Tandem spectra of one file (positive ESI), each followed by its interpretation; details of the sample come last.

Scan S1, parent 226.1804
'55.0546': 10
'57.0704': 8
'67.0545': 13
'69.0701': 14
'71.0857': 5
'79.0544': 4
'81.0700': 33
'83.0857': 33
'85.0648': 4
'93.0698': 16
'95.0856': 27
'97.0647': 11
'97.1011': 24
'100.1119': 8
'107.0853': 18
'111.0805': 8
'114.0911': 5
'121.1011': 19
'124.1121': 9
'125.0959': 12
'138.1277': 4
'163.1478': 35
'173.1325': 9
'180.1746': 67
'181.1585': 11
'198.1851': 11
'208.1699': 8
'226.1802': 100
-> The ion is C13H24NO2+. (p = 1.00). Observed at 2 s.

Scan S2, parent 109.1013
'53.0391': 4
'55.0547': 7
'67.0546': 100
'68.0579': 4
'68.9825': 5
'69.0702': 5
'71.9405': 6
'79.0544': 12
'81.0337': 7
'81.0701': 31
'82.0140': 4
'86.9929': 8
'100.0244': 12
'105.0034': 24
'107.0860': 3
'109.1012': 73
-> The ion is C8H13+. (p = 1.00). Observed at 3 s.

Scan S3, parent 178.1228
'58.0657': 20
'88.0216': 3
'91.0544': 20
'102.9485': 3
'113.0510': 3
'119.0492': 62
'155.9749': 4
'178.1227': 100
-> The ion is C11H16NO+. Likely class: Benzene and substituted derivatives. (p = 1.00). Observed at 108 s.
Ranked candidates for C11H16NO [M]+: (3-formylphenyl)methyl-trimethylazanium, C[N+](C)(C)Cc1cccc(C=O)c1, p=18%; (2-formylphenyl)methyl-trimethylazanium, C[N+](C)(C)Cc1ccccc1C=O, p=18%; trimethyl(phenacyl)azanium, C[N+](C)(C)CC(=O)c1ccccc1, p=16%; (4-formylphenyl)methyl-trimethylazanium, C[N+](C)(C)Cc1ccc(C=O)cc1, p=4%; something else, p=44%

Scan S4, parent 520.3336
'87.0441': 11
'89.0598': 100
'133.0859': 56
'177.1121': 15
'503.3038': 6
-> Neutral formula C22H46O12 ([M+NH4]+); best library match undecaethylene glycol, SMILES O(CCO)CCOCCOCCOCCOCCOCCOCCOCCOCCOCCO. Observed at 119 s.

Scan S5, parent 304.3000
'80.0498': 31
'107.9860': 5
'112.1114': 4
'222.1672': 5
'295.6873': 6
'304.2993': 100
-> The ion is C21H38N+. Likely class: Pyridines and derivatives. (p = 1.00). Observed at 114 s.

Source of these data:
Instrument: Q Exactive
Run type: blank
Method: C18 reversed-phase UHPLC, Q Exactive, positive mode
Dataset: SEED - Rat Cecum
